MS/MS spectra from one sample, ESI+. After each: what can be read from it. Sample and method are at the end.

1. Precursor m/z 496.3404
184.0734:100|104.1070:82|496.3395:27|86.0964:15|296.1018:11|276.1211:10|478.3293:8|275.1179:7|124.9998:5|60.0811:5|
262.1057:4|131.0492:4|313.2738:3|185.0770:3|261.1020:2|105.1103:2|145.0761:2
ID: lysophosphatidylcholine; LPC 16:0; C24H50NO7P; [M+H]+. The spectrum gives chain length, not branching or attachment site. It comes off at 402 s.
Peaks:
  60.0811: C3H10N+
  86.0964: C5H12N+
  104.1070: C5H14NO+
  124.9998: C2H6O4P+
  184.0734: C5H15NO4P+
  276.1211: C8H23NO7P+
  478.3293: C24H49NO6P+ (loss of H2O)
  496.3395: C24H51NO7P+ precursor

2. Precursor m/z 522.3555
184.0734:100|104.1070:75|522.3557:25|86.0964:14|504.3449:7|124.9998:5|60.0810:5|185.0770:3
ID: Lipid: LPC 18:1 (C26H52NO7P, [M+H]+). It comes off at 400 s.
Peaks:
  60.0810: C3H10N+
  86.0964: C5H12N+
  104.1070: C5H14NO+
  124.9998: C2H6O4P+
  184.0734: C5H15NO4P+
  504.3449: C26H51NO6P+ (loss of H2O)
  522.3557: C26H53NO7P+ precursor

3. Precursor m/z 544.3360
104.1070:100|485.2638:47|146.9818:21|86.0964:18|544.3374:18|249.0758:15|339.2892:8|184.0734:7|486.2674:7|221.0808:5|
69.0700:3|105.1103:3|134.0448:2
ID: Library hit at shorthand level: LPC 18:1 | C26H52NO7P | [M+Na]+. (lysophosphatidylcholine). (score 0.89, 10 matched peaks). It comes off at 396 s.
Peaks:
  86.0964: C5H12N+
  104.1070: C5H14NO+
  146.9818: C2H5NaO4P+
  339.2892: C21H39O3+
  485.2638: C23H43NaO7P+ (loss of C3H9N)
  544.3374: C26H52NNaO7P+ precursor

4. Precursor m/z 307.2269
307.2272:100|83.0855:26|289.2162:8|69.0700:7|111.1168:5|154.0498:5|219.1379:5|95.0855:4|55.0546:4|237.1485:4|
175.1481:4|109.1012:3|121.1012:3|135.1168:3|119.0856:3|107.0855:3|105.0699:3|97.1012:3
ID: Ion formula C19H31O3+; adduct and structure open. Estimated probability 1.00. It comes off at 392 s.
Peaks:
  55.0546: C4H7+
  69.0700: C5H9+
  83.0855: C6H11+
  95.0855: C7H11+
  97.1012: C7H13+
  105.0699: C8H9+
  107.0855: C8H11+
  109.1012: C8H13+ (loss of C11H18O3)
  111.1168: C8H15+ (loss of C11H16O3)
  119.0856: C9H11+ (loss of C10H20O3)
  121.1012: C9H13+ (loss of C10H18O3)
  135.1168: C10H15+ (loss of C9H16O3)
  175.1481: C13H19+ (loss of C6H12O3)
  219.1379: C14H19O2+ (loss of C5H12O)
  237.1485: C14H21O3+ (loss of C5H10)
  289.2162: C19H29O2+ (loss of H2O)
  307.2272: C19H31O3+ precursor

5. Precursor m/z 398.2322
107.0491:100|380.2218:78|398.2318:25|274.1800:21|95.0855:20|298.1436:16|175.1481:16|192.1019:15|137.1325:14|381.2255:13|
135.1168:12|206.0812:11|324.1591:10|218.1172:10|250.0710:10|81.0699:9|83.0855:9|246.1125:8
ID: Likely formula C24H31NO4 ([M+H]+, ion C24H32NO4+). Estimated probability 0.85. It comes off at 404 s.
Peaks:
  81.0699: C6H9+
  83.0855: C6H11+
  95.0855: C7H11+
  107.0491: C7H7O+
  135.1168: C10H15+
  137.1325: C10H17+
  175.1481: C13H19+
  192.1019: C11H14NO2+
  206.0812: C11H12NO3+ (loss of C13H20O)
  218.1172: C13H16NO2+ (loss of C11H16O2)
  246.1125: C14H16NO3+ (loss of C10H16O)
  274.1800: C17H24NO2+ (loss of C7H8O2)
  298.1436: C18H20NO3+ (loss of C6H12O)
  324.1591: C20H22NO3+ (loss of C4H10O)
  380.2218: C24H30NO3+ (loss of H2O)
  398.2318: C24H32NO4+ precursor

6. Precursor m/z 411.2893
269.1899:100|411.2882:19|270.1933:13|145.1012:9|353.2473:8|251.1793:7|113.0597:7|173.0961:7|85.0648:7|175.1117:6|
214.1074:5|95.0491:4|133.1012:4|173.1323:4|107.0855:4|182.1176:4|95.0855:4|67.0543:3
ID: Ion formula C27H39O3+; adduct and structure open. Estimated probability 0.96. It comes off at 400 s.
Peaks:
  85.0648: C5H9O+
  113.0597: C6H9O2+
  145.1012: C11H13+
  173.0961: C12H13O+
  175.1117: C12H15O+
  251.1793: C19H23+ (loss of C8H16O3)
  269.1899: C19H25O+ (loss of C8H14O2)
  353.2473: C24H33O2+ (loss of C3H6O)
  411.2882: C27H39O3+ precursor

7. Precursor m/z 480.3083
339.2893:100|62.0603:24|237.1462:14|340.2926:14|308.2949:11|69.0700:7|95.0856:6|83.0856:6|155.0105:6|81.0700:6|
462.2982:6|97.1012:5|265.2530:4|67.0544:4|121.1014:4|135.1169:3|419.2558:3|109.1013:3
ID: LPE 18:1, C23H46NO7P, [M+H]+; lysophosphatidylethanolamine by its class-specific fragments. It comes off at 399 s.
Peaks:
  62.0603: C2H8NO+
  69.0700: C5H9+
  81.0700: C6H9+
  83.0856: C6H11+
  95.0856: C7H11+
  97.1012: C7H13+
  155.0105: C3H8O5P+
  308.2949: C20H38NO+ (loss of C3H9O6P)
  339.2893: C21H39O3+ (loss of C2H8NO4P)
  462.2982: C23H45NO6P+ (loss of H2O)

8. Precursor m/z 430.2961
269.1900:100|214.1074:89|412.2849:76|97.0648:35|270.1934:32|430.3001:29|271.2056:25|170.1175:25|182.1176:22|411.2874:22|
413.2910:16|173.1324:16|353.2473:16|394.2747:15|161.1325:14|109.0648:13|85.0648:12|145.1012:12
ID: Ion formula C26H40NO4+; adduct and structure open. Estimated probability 1.00. It comes off at 396 s.
Peaks:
  85.0648: C5H9O+
  97.0648: C6H9O+
  109.0648: C7H9O+
  145.1012: C11H13+
  161.1325: C12H17+
  170.1175: C9H16NO2+
  173.1324: C13H17+
  182.1176: C10H16NO2+
  214.1074: C10H16NO4+
  269.1900: C19H25O+ (loss of C7H15NO3)
  271.2056: C19H27O+ (loss of C7H13NO3)
  353.2473: C24H33O2+ (loss of C2H7NO2)
  394.2747: C26H36NO2+ (loss of 2 H2O)
  412.2849: C26H38NO3+ (loss of H2O)
  430.3001: C26H40NO4+ precursor

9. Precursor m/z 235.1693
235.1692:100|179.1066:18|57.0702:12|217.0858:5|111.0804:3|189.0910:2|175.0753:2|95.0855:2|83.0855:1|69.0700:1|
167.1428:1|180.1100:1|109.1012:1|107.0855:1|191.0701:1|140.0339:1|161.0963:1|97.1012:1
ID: Likely formula C15H22O2 ([M+H]+, ion C15H23O2+). Estimated probability 0.92. It comes off at 399 s.
Candidates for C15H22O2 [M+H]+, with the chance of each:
  3,5-Ditert-butyl-4-hydroxybenzaldehyde, CC(C)(C)c1cc(C=O)cc(C(C)(C)C)c1O: 37%
  3,5-Di-tert-butylsalicylaldehyde, CC(C)(C)c1cc(C=O)c(O)c(C(C)(C)C)c1: 19%
  3,5-Di-tert-butylbenzoic acid, CC(C)(C)c1cc(C(=O)O)cc(C(C)(C)C)c1: 4%
  none of these: 40%
Peaks:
  57.0702: C4H9+ (loss of C11H14O2)
  69.0700: C5H9+ (loss of C10H14O2)
  83.0855: C6H11+ (loss of C9H12O2)
  95.0855: C7H11+ (loss of C8H12O2)
  97.1012: C7H13+ (loss of C8H10O2)
  107.0855: C8H11+ (loss of C7H12O2)
  109.1012: C8H13+ (loss of C7H10O2)
  111.0804: C7H11O+ (loss of C8H12O)
  161.0963: C11H13O+ (loss of C4H10O)
  167.1428: C11H19O+ (loss of C4H4O)
  179.1066: C11H15O2+ (loss of C4H8)
  235.1692: C15H23O2+ precursor

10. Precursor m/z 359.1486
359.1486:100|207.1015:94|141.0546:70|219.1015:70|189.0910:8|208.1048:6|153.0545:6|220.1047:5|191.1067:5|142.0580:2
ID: Likely formula C20H22O6 ([M+H]+, ion C20H23O6+). Estimated probability 0.89. It comes off at 393 s.
Candidates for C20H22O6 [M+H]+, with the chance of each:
  dicitrinone D, CC1=C2C(=COC(C)C2C)C(O)=C(Cc2c(O)c(C)c(C)oc2=O)C1=O: 37%
  none of these: 63%
Peaks:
  141.0546: C7H9O3+
  153.0545: C8H9O3+
  189.0910: C12H13O2+ (loss of C8H10O4)
  191.1067: C12H15O2+ (loss of C8H8O4)
  207.1015: C12H15O3+ (loss of C8H8O3)
  219.1015: C13H15O3+ (loss of C7H8O3)
  359.1486: C20H23O6+ precursor

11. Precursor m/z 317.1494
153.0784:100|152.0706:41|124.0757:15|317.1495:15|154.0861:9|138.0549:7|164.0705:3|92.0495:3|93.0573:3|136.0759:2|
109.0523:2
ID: Likely formula C17H20N2O4 ([M+H]+, ion C17H21N2O4+). Class: Benzene and substituted derivatives. Estimated probability 0.97. It comes off at 396 s.
Peaks:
  124.0757: C7H10NO+ (loss of C10H11NO3)
  138.0549: C7H8NO2+ (loss of C10H13NO2)
  152.0706: C8H10NO2+ (loss of C9H11NO2)
  153.0784: C8H11NO2+•
  154.0861: C8H12NO2+ (loss of C9H9NO2)
  317.1495: C17H21N2O4+ precursor

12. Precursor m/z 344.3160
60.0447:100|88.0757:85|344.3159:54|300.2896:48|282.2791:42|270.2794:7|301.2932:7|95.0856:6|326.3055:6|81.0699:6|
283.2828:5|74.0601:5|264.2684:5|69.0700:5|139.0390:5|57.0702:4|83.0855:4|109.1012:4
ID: Likely formula C20H41NO3 ([M+H]+, ion C20H42NO3+). Estimated probability 0.70. It comes off at 402 s.
Candidates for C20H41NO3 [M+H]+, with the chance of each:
  4-(hydroxymethyl)-2-methyl-6-tetradecyl-1,3-oxazinan-5-ol, CCCCCCCCCCCCCCC1OC(C)NC(CO)C1O: 39%
  none of these: 61%
Peaks:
  57.0702: C4H9+
  60.0447: C2H6NO+
  69.0700: C5H9+
  74.0601: C3H8NO+
  81.0699: C6H9+
  83.0855: C6H11+
  88.0757: C4H10NO+
  95.0856: C7H11+
  264.2684: C18H34N+ (loss of C2H8O3)
  270.2794: C17H36NO+ (loss of C3H6O2)
  282.2791: C18H36NO+ (loss of C2H6O2)
  300.2896: C18H38NO2+ (loss of C2H4O)
  326.3055: C20H40NO2+ (loss of H2O)
  344.3159: C20H42NO3+ precursor

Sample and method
Source given for the study: Alternaria
Acquired on: Q Exactive
Sample: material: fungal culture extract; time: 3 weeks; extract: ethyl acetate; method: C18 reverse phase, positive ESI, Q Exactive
Study: Chemical and Genetic Fungal Diversity
